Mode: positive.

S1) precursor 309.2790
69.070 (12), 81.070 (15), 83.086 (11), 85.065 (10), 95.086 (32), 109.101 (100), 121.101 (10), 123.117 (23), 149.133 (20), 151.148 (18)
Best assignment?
Likely formula C20H36O2 ([M+H]+, ion C20H37O2+). Estimated probability 0.94. RT = 5.6 min

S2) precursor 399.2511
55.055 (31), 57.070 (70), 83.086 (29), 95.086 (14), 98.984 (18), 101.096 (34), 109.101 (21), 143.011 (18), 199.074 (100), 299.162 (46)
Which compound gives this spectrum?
Peaks explained: 299.162 C12H28O6P+, 199.074 C6H16O5P+, 101.096 C6H13O+, 57.070 C4H9+. Best structure, with high confidence: Tri(butoxyethyl)phosphate, CCCCOCCOP(=O)(OCCOCCCC)OCCOCCCC (C18H39O7P, [M+H]+). Class: Organic phosphoric acids and derivatives. Estimated probability 0.92. RT = 5.6 min.
Candidates for C18H39O7P [M+H]+, with the chance of each: Tri(butoxyethyl)phosphate, CCCCOCCOP(=O)(OCCOCCCC)OCCOCCCC, p=0.92; something else, p=0.08

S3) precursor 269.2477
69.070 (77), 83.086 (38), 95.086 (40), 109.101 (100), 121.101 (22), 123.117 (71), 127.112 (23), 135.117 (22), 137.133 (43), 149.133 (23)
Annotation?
Peaks explained: 137.133 C10H17+, 123.117 C9H15+, 109.101 C8H13+, 95.086 C7H11+, 83.086 C6H11+, 69.070 C5H9+. The ion is C17H33O2+. Estimated probability 1.00. RT = 5.6 min

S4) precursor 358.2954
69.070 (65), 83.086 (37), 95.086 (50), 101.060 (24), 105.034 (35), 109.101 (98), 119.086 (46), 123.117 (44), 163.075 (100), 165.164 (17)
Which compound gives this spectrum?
Assigned ions: 163.075 C10H11O2+, 109.101 C8H13+. The ion is C20H40NO4+. Estimated probability 0.96. RT = 5.6 min

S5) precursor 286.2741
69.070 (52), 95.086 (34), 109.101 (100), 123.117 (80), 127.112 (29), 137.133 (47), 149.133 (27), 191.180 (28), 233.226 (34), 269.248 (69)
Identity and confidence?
Fragments: 269.248 C17H33O2+, 123.117 C9H15+, 109.101 C8H13+, 69.070 C5H9+. Likely formula C17H32O2 ([M+NH4]+, ion C17H36NO2+). Estimated probability 0.96. RT = 5.7 min

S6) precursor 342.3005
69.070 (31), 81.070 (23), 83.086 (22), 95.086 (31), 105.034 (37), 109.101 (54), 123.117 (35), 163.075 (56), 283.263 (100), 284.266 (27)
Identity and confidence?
Main product ions: 283.263 C18H35O2+, 123.117 C9H15+, 109.101 C8H13+, 105.034 C7H5O+, 95.086 C7H11+, 69.070 C5H9+. Likely formula C20H36O3 ([M+NH4]+, ion C20H40NO3+). Estimated probability 0.81. RT = 5.7 min

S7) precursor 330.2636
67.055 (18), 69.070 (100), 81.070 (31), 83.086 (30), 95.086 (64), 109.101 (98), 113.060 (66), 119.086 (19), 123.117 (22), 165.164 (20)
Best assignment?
Fragments: 113.060 C6H9O2+, 109.101 C8H13+, 69.070 C5H9+. Likely formula C18H32O4 ([M+NH4]+, ion C18H36NO4+). Estimated probability 0.94. RT = 5.8 min

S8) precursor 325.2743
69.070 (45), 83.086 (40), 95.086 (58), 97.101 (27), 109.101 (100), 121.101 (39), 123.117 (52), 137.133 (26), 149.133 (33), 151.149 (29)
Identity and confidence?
Peaks explained: 123.117 C9H15+, 109.101 C8H13+, 95.086 C7H11+, 69.070 C5H9+. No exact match. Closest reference: FA 16:1 ([M+H-H2O]+ 237.2213), shifted by +88.0524 (+C4H8O2). That gives C20H37O3+. The link is tentative. RT = 5.8 min

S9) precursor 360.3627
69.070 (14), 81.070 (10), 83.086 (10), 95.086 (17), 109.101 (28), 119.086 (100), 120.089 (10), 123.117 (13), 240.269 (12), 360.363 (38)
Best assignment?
Fragments: 119.086 C9H11+, 109.101 C8H13+. Likely formula C25H46N ([M]+, ion C25H46N+). Estimated probability 0.90. RT = 5.8 min.
Candidates for C25H46N [M]+, with the chance of each: (4-ethylphenyl)methyl-dimethyl-tetradecylazanium, CCCCCCCCCCCCCC[N+](C)(C)Cc1ccc(CC)cc1, p=0.21; something else, p=0.79

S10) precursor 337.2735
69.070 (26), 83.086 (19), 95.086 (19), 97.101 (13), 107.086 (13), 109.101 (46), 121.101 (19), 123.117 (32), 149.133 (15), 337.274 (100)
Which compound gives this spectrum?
Fragments: 123.117 C9H15+, 109.101 C8H13+, 69.070 C5H9+. The ion is C21H37O3+. Estimated probability 0.99. RT = 5.8 min

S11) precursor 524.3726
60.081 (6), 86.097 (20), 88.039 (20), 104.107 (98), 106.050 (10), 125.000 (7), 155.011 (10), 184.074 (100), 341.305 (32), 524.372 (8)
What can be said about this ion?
Assigned ions: 341.305 C21H41O3+, 184.074 C5H15NO4P+, 104.107 C5H14NO+. [M+H]+ of LPC 18:0, C26H54NO7P (rule-based lipid annotation). The spectrum gives chain length, not branching or attachment site. RT = 5.9 min

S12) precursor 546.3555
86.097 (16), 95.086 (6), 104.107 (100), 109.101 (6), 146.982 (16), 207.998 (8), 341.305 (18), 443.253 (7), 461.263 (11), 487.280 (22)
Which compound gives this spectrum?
[M+Na]+ of C26H54NO7P. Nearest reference: LPC 18:0; the fit is partial. Compound class: lysophosphatidylcholine. RT = 5.9 min

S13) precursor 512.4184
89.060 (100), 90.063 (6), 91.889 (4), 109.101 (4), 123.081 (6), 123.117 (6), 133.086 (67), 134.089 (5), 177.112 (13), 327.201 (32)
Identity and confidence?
Main product ions: 327.201 C14H31O8+, 177.112 C8H17O4+, 133.086 C6H13O3+, 89.060 C4H9O2+. Likely formula C26H54O8 ([M+NH4]+, ion C26H58NO8+). Class: Organooxygen compounds. Estimated probability 0.93. RT = 5.9 min.
Candidates for C26H54O8 [M+NH4]+, with the chance of each: Dodecylheptaglycol, CCCCCCCCCCCCOCCOCCOCCOCCOCCOCCOCCO, p=0.30; CCCCCCCCCCC(C)OCCOCCOCCOCCOCCOCCOCCO (in silico), p=0.05; something else, p=0.65

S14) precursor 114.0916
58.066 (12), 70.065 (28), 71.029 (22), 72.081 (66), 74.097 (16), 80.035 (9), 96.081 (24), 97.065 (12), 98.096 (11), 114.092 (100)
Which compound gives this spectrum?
Assigned ions: 72.081 C4H10N+, 70.065 C4H8N+. The ion is C6H12NO+. Estimated probability 1.00. RT = 6.1 min

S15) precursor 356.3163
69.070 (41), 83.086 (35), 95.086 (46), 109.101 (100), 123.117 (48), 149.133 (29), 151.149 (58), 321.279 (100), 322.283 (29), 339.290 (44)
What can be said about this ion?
Fragments: 321.279 C21H37O2+, 109.101 C8H13+. Likely formula C21H38O3 ([M+NH4]+, ion C21H42NO3+). Estimated probability 0.96. RT = 6.1 min

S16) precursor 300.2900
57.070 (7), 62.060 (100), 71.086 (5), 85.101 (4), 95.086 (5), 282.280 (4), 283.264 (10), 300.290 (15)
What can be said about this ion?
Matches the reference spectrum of Palmitoylethanolamide. Formula C18H37NO2, ion [M+H]+, structure CCCCCCCCCCCCCCCC(=O)NCCO. Chain, branch and double-bond positions are not determined. RT = 6.1 min

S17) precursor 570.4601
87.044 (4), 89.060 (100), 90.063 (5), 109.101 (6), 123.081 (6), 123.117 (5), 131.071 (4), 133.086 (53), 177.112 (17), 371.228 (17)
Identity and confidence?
Likely formula C29H60O9 ([M+NH4]+, ion C29H64NO9+). Estimated probability 0.94. RT = 6.2 min.
Candidates for C29H60O9 [M+NH4]+, with the chance of each: CCCCCCCCCCCC(C)OCCOCCOCCOCCOCCOCCOCCOCCO, p=0.26; CCCCCCCCCCCCCOCCOCCOCCOCCOCCOCCOCCOCCO, p=0.14; CCCCCCCCCCC(CC)OCCOCCOCCOCCOCCOCCOCCOCCO (in silico), p=0.04; CCCCCCC(CCCCCC)OCCOCCOCCOCCOCCOCCOCCOCCO (in silico), p=0.03; something else, p=0.53

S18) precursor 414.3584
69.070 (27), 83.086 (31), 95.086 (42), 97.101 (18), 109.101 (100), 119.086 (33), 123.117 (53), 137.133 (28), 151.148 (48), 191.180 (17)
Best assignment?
Main product ions: 123.117 C9H15+, 109.101 C8H13+. The ion is C24H48NO4+. Estimated probability 1.00. RT = 6.3 min

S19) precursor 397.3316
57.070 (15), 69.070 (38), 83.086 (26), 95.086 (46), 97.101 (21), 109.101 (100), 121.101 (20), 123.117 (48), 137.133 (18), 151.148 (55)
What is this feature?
Main product ions: 151.148 C11H19+, 109.101 C8H13+. Level 3: related to FA 22:1, with +C2H2O2 (+58.0055 Da). That gives C24H44O4 ([M+H]+). The link is tentative. RT = 6.3 min

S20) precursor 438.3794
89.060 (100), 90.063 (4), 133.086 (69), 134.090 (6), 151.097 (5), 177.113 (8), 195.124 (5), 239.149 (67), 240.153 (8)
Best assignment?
Assigned ions: 239.149 C10H23O6+, 195.124 C8H19O5+, 151.097 C6H15O4+. Likely formula C23H48O6 ([M+NH4]+, ion C23H52NO6+). Class: Organooxygen compounds. Estimated probability 0.90. RT = 6.3 min.
Candidates for C23H48O6 [M+NH4]+, with the chance of each: 2-[2-[2-[2-(2-tridecoxyethoxy)ethoxy]ethoxy]ethoxy]ethanol, CCCCCCCCCCCCCOCCOCCOCCOCCOCCO, p=0.13; CCCCCCCCCCCC(C)OCCOCCOCCOCCOCCO (in silico), p=0.08; CCCCCCCC(CCCCC)OCCOCCOCCOCCOCCO, p=0.03; something else, p=0.76

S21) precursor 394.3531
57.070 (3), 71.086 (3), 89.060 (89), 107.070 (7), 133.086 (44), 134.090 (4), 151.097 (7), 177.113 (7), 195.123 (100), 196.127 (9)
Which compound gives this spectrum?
Fragments: 195.123 C8H19O5+, 151.097 C6H15O4+, 107.070 C4H11O3+. Likely formula C21H44O5 ([M+NH4]+, ion C21H48NO5+). Estimated probability 0.98. RT = 6.3 min.
Candidates for C21H44O5 [M+NH4]+, with the chance of each: 2-[2-[2-(2-tridecoxyethoxy)ethoxy]ethoxy]ethanol, CCCCCCCCCCCCCOCCOCCOCCOCCO, p=0.13; 2-[2-[2-(2-tridecan-7-yloxyethoxy)ethoxy]ethoxy]ethanol, CCCCCCC(CCCCCC)OCCOCCOCCOCCO, p=0.06; CCCCCCCCCCCC(C)OCCOCCOCCOCCO (in silico), p=0.04; something else, p=0.77

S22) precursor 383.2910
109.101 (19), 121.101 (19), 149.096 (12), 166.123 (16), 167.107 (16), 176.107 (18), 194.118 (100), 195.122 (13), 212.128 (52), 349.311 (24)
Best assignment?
Fragment formulas: 212.128 C11H18NO3+, 194.118 C11H16NO2+, 109.101 C8H13+. Likely formula C21H35NO4 ([M+NH4]+, ion C21H39N2O4+). Estimated probability 0.98. RT = 6.3 min

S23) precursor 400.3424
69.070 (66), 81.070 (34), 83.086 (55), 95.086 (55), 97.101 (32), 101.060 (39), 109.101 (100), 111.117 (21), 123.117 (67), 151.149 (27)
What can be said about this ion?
Main product ions: 123.117 C9H15+, 109.101 C8H13+, 101.060 C5H9O2+, 95.086 C7H11+, 83.086 C6H11+, 69.070 C5H9+. Likely formula C23H42O4 ([M+NH4]+, ion C23H46NO4+). Estimated probability 0.96. RT = 6.3 min

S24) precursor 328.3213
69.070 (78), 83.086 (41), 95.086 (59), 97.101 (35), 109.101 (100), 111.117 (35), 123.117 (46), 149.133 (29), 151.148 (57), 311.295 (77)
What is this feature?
Assigned ions: 311.295 C20H39O2+, 109.101 C8H13+, 95.086 C7H11+, 69.070 C5H9+. Likely formula C20H38O2 ([M+NH4]+, ion C20H42NO2+). Estimated probability 0.96. RT = 6.4 min

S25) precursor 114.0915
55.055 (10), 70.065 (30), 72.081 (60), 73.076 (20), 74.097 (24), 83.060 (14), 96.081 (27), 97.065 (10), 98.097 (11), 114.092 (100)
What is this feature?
Main product ions: 96.081 C6H10N+, 72.081 C4H10N+, 70.065 C4H8N+. The ion is C6H12NO+. Estimated probability 0.96. RT = 6.5 min

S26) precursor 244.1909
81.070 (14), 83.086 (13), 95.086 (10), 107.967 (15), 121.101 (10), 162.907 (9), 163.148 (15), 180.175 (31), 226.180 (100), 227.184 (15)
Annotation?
Assigned ions: 226.180 C13H24NO2+, 180.175 C12H22N+, 163.148 C12H19+, 81.070 C6H9+. Likely formula C13H25NO3 ([M+H]+, ion C13H26NO3+). Class: Fatty Acyls. Estimated probability 0.94. RT = 6.6 min.
Candidates for C13H25NO3 [M+H]+, with the chance of each: 13-amino-13-oxotridecanoic acid, NC(=O)CCCCCCCCCCCC(=O)O (in silico), p=0.21; something else, p=0.79

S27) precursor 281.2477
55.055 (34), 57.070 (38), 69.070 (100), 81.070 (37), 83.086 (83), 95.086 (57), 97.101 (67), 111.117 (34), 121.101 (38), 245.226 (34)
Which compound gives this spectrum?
Fragments: 97.101 C7H13+, 95.086 C7H11+, 83.086 C6H11+, 69.070 C5H9+. The ion is C18H33O2+. Class: Fatty Acyls. Estimated probability 1.00. RT = 6.6 min

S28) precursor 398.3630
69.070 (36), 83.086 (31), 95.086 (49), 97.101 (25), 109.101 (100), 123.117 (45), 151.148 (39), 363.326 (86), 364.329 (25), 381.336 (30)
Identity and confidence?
Assigned ions: 363.326 C24H43O2+, 123.117 C9H15+, 109.101 C8H13+, 95.086 C7H11+. The ion is C24H48NO3+. Estimated probability 1.00. RT = 6.7 min

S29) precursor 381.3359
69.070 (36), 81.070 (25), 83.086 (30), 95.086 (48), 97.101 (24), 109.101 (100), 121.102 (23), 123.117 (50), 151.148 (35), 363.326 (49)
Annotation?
Fragments: 363.326 C24H43O2+, 123.117 C9H15+, 109.101 C8H13+, 95.086 C7H11+. Level 3: related to FA 22:1, with +C2H2O (+42.0106 Da). Formula C24H44O3, [M+H]+. The scaffold is a hypothesis. Co-elutes with S28, which gives this ion as a fragment: possibly formed in the source. RT = 6.7 min

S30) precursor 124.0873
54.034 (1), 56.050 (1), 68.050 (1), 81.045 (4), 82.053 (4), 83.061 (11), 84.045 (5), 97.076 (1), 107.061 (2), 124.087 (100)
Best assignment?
Fragment formulas: 83.061 C4H7N2+, 81.045 C4H5N2+. The ion is C6H10N3+. Estimated probability 1.00. RT = 6.9 min

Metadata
Source: Mus musculus
MS platform: Q Exactive
Preparation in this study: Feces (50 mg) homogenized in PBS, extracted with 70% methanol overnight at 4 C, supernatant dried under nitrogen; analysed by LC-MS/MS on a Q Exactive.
Material: feces
Treatment: mono-colonized with Paraprevotella clara
Title: Mono-Colonized GF Reporter Mice
Keywords: Germ-free, Mouse
